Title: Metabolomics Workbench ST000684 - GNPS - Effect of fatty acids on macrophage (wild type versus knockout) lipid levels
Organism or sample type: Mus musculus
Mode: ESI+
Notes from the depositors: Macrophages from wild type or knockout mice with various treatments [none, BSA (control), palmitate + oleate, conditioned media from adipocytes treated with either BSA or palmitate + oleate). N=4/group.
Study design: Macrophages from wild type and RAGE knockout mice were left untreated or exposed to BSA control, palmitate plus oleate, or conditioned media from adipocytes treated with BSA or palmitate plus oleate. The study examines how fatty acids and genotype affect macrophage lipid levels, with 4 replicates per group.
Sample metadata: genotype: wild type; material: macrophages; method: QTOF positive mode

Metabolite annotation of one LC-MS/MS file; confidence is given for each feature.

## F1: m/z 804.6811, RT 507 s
(804.681 100) = C46H95NO7P+ precursor
(802.099 1)
(786.680 1)
(744.530 1)
(663.622 3)
(662.617 1) = C39H85NO4P+
(619.571 4)
(605.567 1)
(605.537 1)
(488.293 1)
(414.268 3)
(413.266 3)
(184.073 15) = C5H15NO4P+
Identity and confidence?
Lipid: PC O-38:0 (C46H94NO7P, [M+H]+). Sum composition; the individual chains are not resolved.

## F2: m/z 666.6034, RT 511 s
(666.598 59) = C41H80NO5+ precursor
(649.572 4)
(648.634 6)
(631.562 49) = C41H75O4+
(551.502 100) = C35H67O4+
(393.335 3)
(369.334 3)
(367.320 5) = C23H43O3+
(365.304 9) = C23H41O3+
(341.303 10) = C21H41O3+
(339.287 6) = C21H39O3+
(337.272 3)
(313.272 4)
Identity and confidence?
Likely formula C41H76O5 ([M+NH4]+, ion C41H80NO5+). Class: Glycerolipids.

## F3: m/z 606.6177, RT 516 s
(606.614 100) = C40H80NO2+ precursor
(604.715 1)
(589.581 2)
(589.548 1)
(588.668 1)
(588.607 20) = C40H78NO+
(574.575 1)
(546.935 1)
(340.356 6) = C22H46NO+
(284.291 3)
(266.283 19) = C18H36N+
Annotation?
The ion is C40H80NO2+. Class: Sphingolipids.

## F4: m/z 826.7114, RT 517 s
(826.706 98) = C49H96NO8+ precursor
(808.701 100) = C49H94NO7+
(664.657 4)
(646.648 45) = C43H84NO2+
(641.584 4)
(641.547 3)
(628.656 3)
(628.631 9)
(627.528 3)
(278.284 4)
(264.268 14) = C18H34N+
(184.073 2)
Best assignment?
Likely formula C49H95NO8 ([M+H]+, ion C49H96NO8+).

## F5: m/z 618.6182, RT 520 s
(618.617 100) = C41H80NO2+ precursor
(600.606 20) = C41H78NO+
(588.607 2) = C40H78NO+
(354.374 1)
(282.279 5) = C18H36NO+
(278.284 1)
(268.263 1)
(264.268 33) = C18H34N+
(252.268 7) = C17H34N+
(250.251 6)
Which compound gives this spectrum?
The ion is C41H80NO2+. Class: Sphingolipids.

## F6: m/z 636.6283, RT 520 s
(636.629 28) = C41H82NO3+ precursor
(618.618 100) = C41H80NO2+
(600.607 13) = C41H78NO+
(588.604 4)
(282.279 7) = C18H36NO+
(264.268 41) = C18H34N+
(252.266 5)
(250.252 9) = C17H32N+
What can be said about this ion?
ceramide; Cer 18:1;O2/23:0; C41H81NO3; [M+H]+.

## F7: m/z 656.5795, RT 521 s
(656.578 100) = C39H78NO6+ precursor
(639.430 1)
(638.626 1)
(621.558 1)
(621.411 1)
(591.373 2)
(537.483 1)
(523.474 5) = C33H63O4+
(517.964 1)
(517.467 2)
(495.443 14) = C31H59O4+
(467.411 10) = C29H55O4+
(439.377 31) = C27H51O4+
(411.348 13) = C25H47O4+
(383.314 15) = C23H43O4+
(309.048 2)
(281.021 1)
(183.176 1)
What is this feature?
[M+NH4]+ of TG 36:0, C39H74O6 (rule-based lipid annotation). Sum composition; the individual chains are not resolved.

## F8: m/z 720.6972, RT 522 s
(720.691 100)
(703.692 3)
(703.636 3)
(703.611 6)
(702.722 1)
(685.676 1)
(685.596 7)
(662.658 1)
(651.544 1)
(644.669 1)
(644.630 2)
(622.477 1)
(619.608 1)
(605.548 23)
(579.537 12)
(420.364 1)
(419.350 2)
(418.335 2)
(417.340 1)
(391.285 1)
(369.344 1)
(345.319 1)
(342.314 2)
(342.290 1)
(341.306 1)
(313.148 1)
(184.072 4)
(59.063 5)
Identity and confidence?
No annotation.

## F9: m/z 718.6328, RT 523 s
(718.633 100) = C45H84NO5+ precursor
(701.607 56) = C45H81O5+
(701.511 1)
(683.599 21) = C45H79O4+
(603.534 28) = C39H71O4+
(577.517 6) = C37H69O4+
(417.336 29) = C27H45O3+
(399.324 1)
(343.300 9) = C24H39O+
(341.305 29) = C21H41O3+
(184.073 2)
Best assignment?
[M+NH4]+ of DG 18:0_24:4, C45H80O5 (rule-based lipid annotation). Chain lengths come from the fragments; sn-positions and double-bond positions are open.

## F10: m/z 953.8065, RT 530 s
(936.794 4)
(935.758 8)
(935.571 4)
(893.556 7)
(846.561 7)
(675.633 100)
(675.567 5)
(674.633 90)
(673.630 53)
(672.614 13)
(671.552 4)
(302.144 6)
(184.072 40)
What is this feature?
No confident match or formula.

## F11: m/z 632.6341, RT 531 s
(632.631 100) = C42H82NO2+ precursor
(630.615 2)
(614.622 29) = C42H80NO+
(602.621 8) = C41H80NO+
(368.388 5) = C24H50NO+
(282.279 18) = C18H36NO+
(264.267 56) = C18H34N+
(252.268 12) = C17H34N+
What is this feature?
The ion is C42H82NO2+. Class: Sphingolipids.

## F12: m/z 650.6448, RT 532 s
(650.642 22) = C42H84NO3+ precursor
(634.286 2)
(633.652 4)
(632.632 100) = C42H82NO2+
(630.616 3)
(614.622 47) = C42H80NO+
(602.624 15) = C41H80NO+
(368.389 8) = C24H50NO+
(282.278 22) = C18H36NO+
(264.267 48) = C18H34N+
(252.268 15) = C17H34N+
What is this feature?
Level 3: Cer 18:1;O2/24:0 | C42H83NO3 | [M+H]+. Double-bond positions are not determined.

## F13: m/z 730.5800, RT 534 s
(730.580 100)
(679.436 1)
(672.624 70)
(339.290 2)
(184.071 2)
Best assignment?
Unknown.

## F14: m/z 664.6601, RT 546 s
(664.660 29) = C43H86NO3+ precursor
(646.650 100) = C43H84NO2+
(628.636 11) = C43H82NO+
(616.636 2)
(549.489 4)
(282.278 4) = C18H36NO+
(278.283 9) = C19H36N+
(264.268 27) = C18H34N+
(252.267 2)
What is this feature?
Likely formula C43H85NO3 ([M+H]+, ion C43H86NO3+). Class: Sphingolipids.

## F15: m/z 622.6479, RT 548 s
(622.646 100) = C41H84NO2+ precursor
(605.624 6) = C41H81O2+
(604.636 23) = C41H82NO+
(524.512 1)
(354.374 6) = C23H48NO+
(338.341 1) = C22H44NO+
(311.294 1)
(286.310 3) = C18H40NO+
(268.299 13) = C18H38N+
(264.268 1) = C18H34N+
(254.279 1)
What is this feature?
Likely formula C41H83NO2 ([M+H]+, ion C41H84NO2+).
Structure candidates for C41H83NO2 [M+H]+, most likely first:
  CCCCCCCCCCCCCCCCCCCCCCC(=O)NC(C)C(O)CCCCCCCCCCCCCCC (in silico), p=19%
  not listed, p=81%

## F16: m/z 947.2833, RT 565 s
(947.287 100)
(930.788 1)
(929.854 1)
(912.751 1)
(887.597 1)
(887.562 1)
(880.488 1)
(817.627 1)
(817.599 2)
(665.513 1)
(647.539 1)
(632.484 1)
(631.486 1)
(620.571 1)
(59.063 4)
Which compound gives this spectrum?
Not annotated.

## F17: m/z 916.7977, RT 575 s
(916.796 100) = C57H106NO7+ precursor
(899.771 55) = C57H103O7+
(617.514 99) = C39H69O5+
(603.534 28) = C39H71O4+
(279.232 2)
Annotation?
Likely formula C57H102O7 ([M+NH4]+, ion C57H106NO7+). Class: Glycerolipids.

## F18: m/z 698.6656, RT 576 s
(698.663 49) = C43H88NO5+ precursor
(681.652 2)
(681.625 3)
(663.624 100) = C43H83O4+
(639.173 2)
(600.506 4)
(559.516 2)
(453.432 3)
(425.399 24) = C27H53O3+
(397.364 3)
(313.274 21) = C19H37O3+
What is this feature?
Level 3: DG 16:0_24:0 | C43H84O5 | [M+NH4]+. The spectrum gives chain length, not branching or attachment site.

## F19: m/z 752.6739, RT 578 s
(752.670 100) = C46H90NO6+ precursor
(735.489 2)
(734.740 3)
(716.418 1)
(703.670 1)
(693.512 1)
(611.537 4)
(563.509 1)
(549.482 2)
(537.485 1) = C34H65O4+
(535.472 8) = C34H63O4+
(521.453 5) = C33H61O4+
(509.455 12) = C32H61O4+
(507.438 15) = C32H59O4+
(495.439 9) = C31H59O4+
(493.425 11) = C31H57O4+
(481.422 17) = C30H57O4+
(479.409 7) = C30H55O4+
(467.407 2) = C29H55O4+
(465.391 1) = C29H53O4+
(453.397 2)
(392.293 3)
(389.304 3) = C25H41O3+
(369.352 2) = C27H45+
(364.257 1)
(361.271 6)
(285.242 1) = C17H33O3+
(88.113 1) = C5H14N+
What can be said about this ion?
[M+NH4]+ of TG 43:1, C46H86O6 (rule-based lipid annotation). Only the total of carbons and double bonds is known.

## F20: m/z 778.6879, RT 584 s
(778.681 100)
(761.728 1)
(761.634 5)
(760.752 2)
(760.649 1)
(743.622 42)
(731.583 1)
(725.609 5)
(713.577 2)
(561.487 1)
(547.470 1)
(540.534 1)
(535.472 10) = C34H63O4+
(533.456 5) = C34H61O4+
(522.525 4) = C34H68NO2+
(521.455 11) = C33H61O4+
(519.441 4) = C33H59O4+
(507.440 18) = C32H59O4+
(505.425 2) = C32H57O4+
(493.420 2)
(491.343 1)
(489.322 1)
(481.424 1)
(473.329 13)
(461.293 3)
(237.041 1)
(221.047 8)
(193.015 1)
What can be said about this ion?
triacylglycerol; TG 45:2; C48H88O6; [M+NH4]+. Sum composition; the individual chains are not resolved.

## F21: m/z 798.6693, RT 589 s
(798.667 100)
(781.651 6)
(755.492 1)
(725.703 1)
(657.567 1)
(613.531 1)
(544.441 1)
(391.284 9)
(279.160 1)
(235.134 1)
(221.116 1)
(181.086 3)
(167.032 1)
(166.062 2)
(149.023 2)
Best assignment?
Unknown.

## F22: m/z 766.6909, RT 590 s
(766.688 100) = C47H92NO6+ precursor
(749.517 2)
(748.752 8)
(731.697 1)
(651.544 3)
(651.515 3)
(625.523 4)
(605.554 1)
(581.535 3)
(579.542 2)
(577.516 4) = C37H69O4+
(551.491 2)
(549.488 9) = C35H65O4+
(535.473 1) = C34H63O4+
(523.470 15) = C33H63O4+
(521.458 26) = C33H61O4+
(509.453 3)
(507.434 2)
(495.439 25) = C31H59O4+
(493.426 16) = C31H57O4+
(467.407 7) = C29H55O4+
(465.403 1)
(465.388 2)
(406.274 1)
(387.287 2) = C25H39O3+
(361.277 5)
(285.244 2) = C17H33O3+
(184.072 2)
Which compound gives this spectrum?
triacylglycerol; TG 44:1; C47H88O6; [M+NH4]+.
